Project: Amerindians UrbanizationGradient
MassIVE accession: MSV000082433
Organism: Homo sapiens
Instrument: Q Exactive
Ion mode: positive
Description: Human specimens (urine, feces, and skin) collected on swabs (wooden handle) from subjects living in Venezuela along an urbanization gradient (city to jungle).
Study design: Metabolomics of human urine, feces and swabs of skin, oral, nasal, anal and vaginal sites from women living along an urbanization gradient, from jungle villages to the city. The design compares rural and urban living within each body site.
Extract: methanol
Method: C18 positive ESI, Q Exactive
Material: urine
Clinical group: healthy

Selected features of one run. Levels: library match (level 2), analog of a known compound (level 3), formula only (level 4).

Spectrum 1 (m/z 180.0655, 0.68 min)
strong (>30%): 105.0335 [C7H5O+]
medium (5-30%): 135.0552
weak (<5%): 124.0393 [C6H6NO2+]
ID: Ion formula C9H10NO3+; adduct and structure open. Likely class: Benzene and substituted derivatives. (p = 1.00)

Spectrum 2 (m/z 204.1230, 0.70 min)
strong (>30%): 98.0601 [C5H8NO+] 100.0757 [C5H10NO+] 144.0656 [C6H10NO3+] 158.1177 [C8H16NO2+] 186.1125 [C9H16NO3+]
medium (5-30%): 72.0811 [C4H10N+] 81.0701 [C6H9+] 85.0285 [C4H5O2+] 86.0601 [C4H8NO+] 86.0965 [C5H12N+] 91.0213 95.0855 [C7H11+] 114.0550 [C5H8NO2+] 116.0706 [C5H10NO2+] 123.0804 [C8H11O+] 126.0550 [C6H8NO2+] 129.0548 [C6H9O3+] 138.0551 [C7H8NO2+] 140.1070 [C8H14NO+] 168.1019 [C9H14NO2+] 174.0913 186.0915
ID: Ion formula C9H18NO4+; adduct and structure open. (p = 0.99)

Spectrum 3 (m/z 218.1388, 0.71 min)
strong (>30%): 84.0445 [C4H6NO+] 100.0757 [C5H10NO+] 164.1071 [C10H14NO+] 170.1176 [C9H16NO2+] 182.1176 [C10H16NO2+] 200.1281 [C10H18NO3+]
medium (5-30%): 56.0505 [C3H6N+] 91.0542 [C7H7+] 93.0700 [C7H9+] 119.0855 [C9H11+] 124.1121 [C8H14N+] 130.0499 [C5H8NO3+] 131.0525 134.0448 [C4H8NO4+] 134.0964 [C9H12N+] 136.1121 [C9H14N+] 140.0705 [C7H10NO2+] 147.0807 [C10H11O+] 152.1070 [C9H14NO+] 154.0863 [C8H12NO2+] 165.0913 [C10H13O2+] 174.1026
ID: Ion formula C10H20NO4+; adduct and structure open. (p = 1.00)

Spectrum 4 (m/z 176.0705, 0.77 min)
strong (>30%): 81.0337 [C5H5O+]
medium (5-30%): 100.0757 101.0056 101.0790 130.0652 [C9H8N+] 176.0706 [C10H10NO2+ precursor]
ID: Likely formula C10H9NO2 ([M+H]+, ion C10H10NO2+). (p = 0.77).
Structure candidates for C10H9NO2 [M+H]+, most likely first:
  O=Cc1cccn1Cc1ccco1 0.46
  none of these 0.54

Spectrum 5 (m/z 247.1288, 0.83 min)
strong (>30%): 86.0965 [C5H12N+] 132.1019 [C6H14NO2+] 201.1232 [C9H17N2O3+]
medium (5-30%): 70.0291 [C3H4NO+] 72.0811 [C4H10N+] 74.0239 [C2H4NO2+] 84.0445 [C4H6NO+] 88.0394 [C3H6NO2+] 91.0543 [C7H7+] 100.0758 [C5H10NO+] 129.0658 [C5H9N2O2+] 130.0499 [C5H8NO3+] 136.0757 [C8H10NO+] 155.1179 [C8H15N2O+] 183.1129 [C9H15N2O2+] 247.1288 [C10H19N2O5+ precursor]
weak (<5%): 102.0550 [C4H8NO2+] 118.0863 [C5H12NO2+] 231.0684
ID: Likely formula C10H18N2O5 ([M+H]+, ion C10H19N2O5+). (p = 0.95).
Structure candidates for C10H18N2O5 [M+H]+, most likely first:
  beta-Aspartylleucine, CC(C)CC(NC(=O)CC(N)C(=O)O)C(=O)O 0.43
  Asp-Ile, CCC(C)C(NC(=O)C(N)CC(=O)O)C(=O)O 0.03
  none of these 0.54

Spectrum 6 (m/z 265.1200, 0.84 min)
strong (>30%): 130.0500 [C5H8NO3+ from *C(CCC(N)=O)C(=O)O]
medium (5-30%): 83.0605 [C4H7N2+] 84.0445 [C4H6NO+] 91.0543 [C7H7+ benzyl/tropylium] 114.0663 129.0658 [C5H9N2O2+] 132.0444 [C8H6NO+] 136.0758 [C8H10NO+ from *NC(=O)Cc1ccccc1] 147.0764 [C5H11N2O3+ from *NC(CCC(N)=O)C(=O)O] 247.0864 265.1187 [C13H17N2O4+ precursor]
weak (<5%): 133.0760 [C8H9N2+] 247.1080 [C13H15N2O3+]
ID: Best structure, with high confidence: Phenylacetylglutamine, NC(=O)CCC(NC(=O)Cc1ccccc1)C(=O)O (C13H16N2O4, [M+H]+). Likely class: Carboxylic acids and derivatives. (p = 0.93).
Structure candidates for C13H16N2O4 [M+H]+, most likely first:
  Phenylacetylglutamine, NC(=O)CCC(NC(=O)Cc1ccccc1)C(=O)O 0.93
  none of these 0.07

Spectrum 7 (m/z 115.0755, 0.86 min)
strong (>30%): 69.0702 [C5H9+]
medium (5-30%): 73.0650 [C4H9O+] 97.0648 [C6H9O+] 115.0757 [C6H11O2+ precursor]
ID: Likely formula C6H10O2 ([M+H]+, ion C6H11O2+). Likely class: Lactones. (p = 0.99).
Structure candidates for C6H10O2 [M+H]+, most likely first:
  Caprolactone, O=C1CCCCCO1 0.27
  5-Hexanolide, CC1CCCC(=O)O1 0.05
  Gamma-Caprolactone, CCC1CCC(=O)O1 0.04
  none of these 0.64

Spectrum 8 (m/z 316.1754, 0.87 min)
strong (>30%): 85.0285 [C4H5O2+] 100.0757 [C5H10NO+] 137.0598 [C8H9O2+] 140.0707 [C7H10NO2+] 316.1755 [C15H26NO6+ precursor]
medium (5-30%): 60.0813 [C3H10N+] 109.0648 [C7H9O+] 127.0753 [C7H11O2+] 139.0867 141.0547 [C7H9O3+] 144.1021 [C7H14NO2+] 153.0546 [C8H9O3+] 154.0864 [C8H12NO2+] 155.0704 [C8H11O3+] 168.0278 173.0810 [C8H13O4+] 195.0652 200.1281 [C10H18NO3+] 210.0373 211.0935 239.0912 [C12H15O5+] 257.1018 [C12H17O6+]
ID: Level 3: CAR 8:2;O2 | C15H25NO6 | [M+H]+.

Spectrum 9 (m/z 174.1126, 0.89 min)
strong (>30%): 86.0602 [C4H8NO+] 100.0757 [C5H10NO+]
medium (5-30%): 72.0811 [C4H10N+] 104.0706 [C4H10NO2+] 156.1384
ID: Likely formula C8H15NO3 ([M+H]+, ion C8H16NO3+). (p = 0.95)

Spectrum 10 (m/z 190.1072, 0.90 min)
strong (>30%): 69.0702 [C5H9+] 76.0396 [C2H6NO2+] 129.0547 [C6H9O3+]
medium (5-30%): 55.0184 [C3H3O+] 69.0338 [C4H5O+] 72.0811 [C4H10N+] 76.0219 83.0494 [C5H7O+] 97.0649 [C6H9O+] 109.1013 111.0442 [C6H7O2+] 127.0754 [C7H11O2+] 130.0578 137.0598 [C8H9O2+] 144.1020 [C7H14NO2+] 146.0600 154.1228 162.0552 172.0972 [C8H14NO3+] 172.1333 173.0820 190.1051
ID: Ion formula C8H16NO4+; adduct and structure open. Likely class: Carboxylic acids and derivatives. (p = 1.00)

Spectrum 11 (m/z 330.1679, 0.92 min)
strong (>30%): 86.0966 [C5H12N+] 106.0499 [C3H8NO3+] 197.1285 [C10H17N2O2+] 241.1006
medium (5-30%): 60.0449 [C2H6NO+] 84.0445 [C4H6NO+] 85.0285 [C4H5O2+] 88.0394 [C3H6NO2+] 116.0706 [C5H10NO2+] 129.0658 [C5H9N2O2+] 132.0444 [C8H6NO+] 136.0394 [C7H6NO2+] 141.0657 [C6H9N2O2+] 153.0546 [C8H9O3+] 154.0498 [C7H8NO3+] 154.0863 [C8H12NO2+] 195.0652 [C10H11O4+] 196.0693 225.1236 [C11H17N2O3+] 312.1552 [C14H22N3O5+]
weak (<5%): 210.0760 [C10H12NO4+] 266.1312
ID: Ion formula C14H24N3O6+; adduct and structure open. (p = 0.97)

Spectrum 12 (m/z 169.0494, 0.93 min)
strong (>30%): 93.0335 [C6H5O+] 95.0128 [C5H3O2+] 111.0441 [C6H7O2+] 124.0757 125.0597 [C7H9O2+] 141.0546 [C7H9O3+] 169.0494 [C8H9O4+ precursor]
medium (5-30%): 65.0390 [C5H5+] 81.0337 [C5H5O+] 81.0701 [C6H9+] 94.0288 100.0757 109.0648 110.0601 122.0601 123.0804 124.0394 127.0865 140.0707 150.0913 151.0392 [C8H7O3+] 152.0706
ID: Ion formula C8H9O4+; adduct and structure open. (p = 1.00)

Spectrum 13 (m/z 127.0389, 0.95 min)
strong (>30%): 81.0337 [C5H5O+] 81.0701 99.0441 [C5H7O2+] 127.0390 [C6H7O3+ precursor]
medium (5-30%): 71.0495 [C4H7O+] 79.0545 82.0653 85.0649 108.0444 109.0285 [C6H5O2+] 109.0649
weak (<5%): 53.0391 [C4H5+] 67.0546
ID: Ion formula C6H7O3+; adduct and structure open. (p = 1.00)

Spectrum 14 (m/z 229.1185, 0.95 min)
strong (>30%): 72.0811 [C4H10N+] 84.0445 [C4H6NO+] 118.0863 [C5H12NO2+] 183.1129 [C9H15N2O2+]
medium (5-30%): 70.0655 [C4H8N+] 86.0965 [C5H12N+] 115.0503 [C4H7N2O2+] 116.0706 [C5H10NO2+] 126.0914 [C7H12NO+] 137.0598 [C8H9O2+] 138.0914 [C8H12NO+] 141.1022 [C7H13N2O+] 142.0863 [C7H12NO2+] 150.0549 [C8H8NO2+] 151.0391 [C8H7O3+] 153.0440 154.0863 [C8H12NO2+] 155.1179 [C8H15N2O+] 184.0969 [C9H14NO3+] 211.1081 [C10H15N2O3+] 211.1440 229.1205 [C10H17N2O4+ precursor]
ID: Ion formula C10H17N2O4+; adduct and structure open. Likely class: Carboxylic acids and derivatives. (p = 1.00).
Structure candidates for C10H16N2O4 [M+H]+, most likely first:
  Pyroglutamylvaline, CC(C)C(NC(=O)C1CCC(=O)N1)C(=O)O 0.29
  3-(3,6-dioxo-5-propan-2-ylpiperazin-2-yl)propanoic acid, CC(C)C1NC(=O)C(CCC(=O)O)NC1=O 0.07
  none of these 0.64

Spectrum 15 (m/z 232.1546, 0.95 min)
strong (>30%): 85.0285 [C4H5O2+] 232.1545 [C11H22NO4+ precursor]
medium (5-30%): 60.0813 [C3H10N+] 130.0499 [C5H8NO3+] 173.0810 [C8H13O4+]
ID: Lipid: CAR 4:0 (C11H21NO4, [M+H]+). Branching and the place of the chain on the backbone are not determined.

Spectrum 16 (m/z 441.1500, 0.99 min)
strong (>30%): 84.0445 [C4H6NO+] 130.0499 [C5H8NO3+] 136.0757 [C8H10NO+] 177.0547 [C10H9O3+] 288.0709 [C11H14NO8+]
medium (5-30%): 83.0605 [C4H7N2+] 85.0284 [C4H5O2+] 91.0542 [C7H7+] 114.0661 120.0444 [C7H6NO+] 127.0391 [C6H7O3+] 129.0659 [C5H9N2O2+] 132.0444 [C8H6NO+] 141.0182 [C6H5O4+] 145.0283 [C9H5O2+] 247.0861 [C16H11N2O+] 247.1081 [C13H15N2O3+] 248.0913 [C13H14NO4+] 265.1213 [C18H17O2+] 287.0871 [C11H15N2O7+] 381.1245 423.1416 [C19H23N2O9+]
ID: Likely formula C19H24N2O10 ([M+H]+, ion C19H25N2O10+). Likely class: Carboxylic acids and derivatives. (p = 0.95).
Structure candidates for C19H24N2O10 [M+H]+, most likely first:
  NC(=O)CCC(NC(=O)Cc1ccccc1)C(=O)OC1OC(C(=O)O)C(O)C(O)C1O (in silico) 0.13
  none of these 0.87

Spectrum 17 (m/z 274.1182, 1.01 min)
strong (>30%): 110.0713 [C5H8N3+ histidine immonium] 156.0769 [C6H10N3O2+ from *NC(Cc1cnc[nH]1)C(=O)O]
medium (5-30%): 85.0285 91.0542 [C7H7+ benzyl/tropylium] 113.0597 228.1132 [C13H14N3O+] 274.1187 [C14H16N3O3+ precursor]
weak (<5%): 199.0628
ID: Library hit: C(=O)(O)C(Cc1cnc[nH]1)NC(=O)Cc1ccccc1; C14H15N3O3; [M+H]+.

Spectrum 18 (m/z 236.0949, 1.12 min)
strong (>30%): 105.0005 [C3H5O2S+] 122.0270 [C3H8NO2S+] 130.0499 [C5H8NO3+] 131.0526 [C6H11OS+] 177.0580 [C7H13O3S+]
medium (5-30%): 55.0548 [C4H7+] 75.0266 [C3H7S+] 84.0445 [C4H6NO+] 86.9900 [C3H3OS+] 87.0264 [C4H7S+] 88.0394 [C3H6NO2+] 105.0369 [C4H9OS+] 113.0420 [C6H9S+] 115.0754 [C6H11O2+] 152.0708 [C8H10NO2+] 159.0476 [C7H11O2S+] 162.0221 [C5H8NO3S+] 164.0377 [C5H10NO3S+] 176.0739 [C7H14NO2S+] 190.1219 194.0845 [C7H16NO3S+] 218.0843 [C9H16NO3S+]
ID: Likely formula C9H17NO4S ([M+H]+, ion C9H18NO4S+). Likely class: Carboxylic acids and derivatives. (p = 1.00).
Structure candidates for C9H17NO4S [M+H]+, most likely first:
  2-acetamido-3-(4-hydroxybutan-2-ylsulfanyl)propanoic acid, CC(=O)NC(CSC(C)CCO)C(=O)O 0.12
  CC(=O)NC(CSCC(C)CO)C(=O)O 0.05
  none of these 0.83

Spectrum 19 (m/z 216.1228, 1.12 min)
strong (>30%): 70.0655 [C4H8N+] 76.0396 [C2H6NO2+] 81.0337 [C5H5O+] 81.0701 [C6H9+] 95.0856 [C7H11+] 99.0805 [C6H11O+] 121.0648 [C8H9O+] 137.0598 [C8H9O2+] 152.1071 [C9H14NO+] 170.1177 [C9H16NO2+] 180.1018 [C10H14NO2+] 198.1126 [C10H16NO3+] 216.1228 [C10H18NO4+ precursor]
medium (5-30%): 93.0699 [C7H9+] 96.0444 [C5H6NO+] 98.0601 [C5H8NO+] 100.0758 [C5H10NO+] 109.0648 [C7H9O+] 123.0804 [C8H11O+] 135.0805 [C9H11O+] 155.0704 [C8H11O3+] 156.1020 [C8H14NO2+]
ID: Likely formula C10H17NO4 ([M+H]+, ion C10H18NO4+). Likely class: Carboxylic acids and derivatives. (p = 0.93)

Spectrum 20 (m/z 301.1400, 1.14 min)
strong (>30%): 84.0445 [C4H6NO+] 109.0648 [C7H9O+] 127.0754 [C7H11O2+] 129.0658 [C5H9N2O2+] 130.0499 [C5H8NO3+] 137.0597 [C8H9O2+] 147.0764 [C5H11N2O3+] 154.0863 [C8H12NO2+] 172.0969 [C8H14NO3+]
medium (5-30%): 81.0701 [C6H9+] 83.0605 [C4H7N2+] 85.0285 [C4H5O2+] 85.0649 [C5H9O+] 101.0710 [C4H9N2O+] 102.0550 [C4H8NO2+] 126.0914 [C7H12NO+] 155.0703 [C8H11O3+] 173.0810 [C8H13O4+] 238.1074 [C12H16NO4+] 256.1177 [C12H18NO5+] 265.1181 [C13H17N2O4+] 283.1286 [C13H19N2O5+]
ID: Likely formula C13H20N2O6 ([M+H]+, ion C13H21N2O6+). Likely class: Carboxylic acids and derivatives. (p = 0.94)

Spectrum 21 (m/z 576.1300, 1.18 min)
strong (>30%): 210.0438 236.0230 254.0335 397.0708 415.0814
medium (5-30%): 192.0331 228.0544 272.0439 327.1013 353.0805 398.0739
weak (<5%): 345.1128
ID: No confident match or formula.

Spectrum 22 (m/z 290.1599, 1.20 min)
strong (>30%): 85.0285 [C4H5O2+] 129.0546 [C6H9O3+] 290.1596 [C13H24NO6+ precursor]
medium (5-30%): 60.0812 [C3H10N+] 77.0058 86.0965 [C5H12N+] 94.0322 101.0234 [C4H5O3+] 101.0597 [C5H9O2+] 105.0336 [C7H5O+] 122.0270 127.0390 [C6H7O3+] 144.1018 [C7H14NO2+] 147.0655 [C6H11O4+] 164.0376 168.0656 185.0446 231.0865 [C10H15O6+]
weak (<5%): 130.0863 [C6H12NO2+] 132.1018 [C6H14NO2+] 151.1118 [C10H15O+] 199.0599
ID: Lipid: CAR 6:1;O2 (C13H23NO6, [M+H]+).

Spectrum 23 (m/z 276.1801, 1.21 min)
strong (>30%): 85.0285 [C4H5O2+] 128.0706 [C6H10NO2+] 276.1803 [C13H26NO5+ precursor]
medium (5-30%): 60.0813 [C3H10N+] 69.0702 [C5H9+] 103.0390 [C4H7O3+] 111.0805 [C7H11O+] 115.0754 [C6H11O2+] 130.0500 [C5H8NO3+] 145.0496 [C6H9O4+] 217.1074 [C10H17O5+]
ID: [M+H]+ of CAR 6:0;O, C13H25NO5 (rule-based lipid annotation).

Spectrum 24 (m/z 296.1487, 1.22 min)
strong (>30%): 85.0285 [C4H5O2+] 296.1483 [C15H22NO5+ precursor]
medium (5-30%): 60.0812 [C3H10N+] 107.0491 [C7H7O+] 120.0808 [C8H10N+] 208.0428 237.0756 [C12H13O5+]
weak (<5%): 166.0322 263.0814
ID: Ion formula C15H22NO5+; adduct and structure open. Likely class: Fatty Acyls. (p = 1.00).
Structure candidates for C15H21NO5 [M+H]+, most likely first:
  4-hydroxyphenylacetoylcarnitine, C[N+](C)(C)CC(CC(=O)[O-])OC(=O)Cc1ccc(O)cc1 0.28
  C[N+](C)(C)CC(CC(=O)[O-])OC(=O)Cc1cccc(O)c1 (in silico) 0.03
  none of these 0.69

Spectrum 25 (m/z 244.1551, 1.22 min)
strong (>30%): 85.0285 [C4H5O2+] 244.1546 [C12H22NO4+ precursor]
medium (5-30%): 60.0813 [C3H10N+] 72.0811 [C4H10N+] 83.0493 [C5H7O+] 84.0809 [C5H10N+] 86.0965 [C5H12N+] 97.0648 [C6H9O+] 109.0285 [C6H5O2+] 128.1069 [C7H14NO+] 130.0499 [C5H8NO3+] 155.0162 185.0809 [C9H13O4+] 227.0375
weak (<5%): 70.0654 [C4H8N+] 84.0445 [C4H6NO+] 89.1074 114.0915 [C6H12NO+] 131.1179
ID: [M+H]+ of CAR 5:1, C12H21NO4 (rule-based lipid annotation).
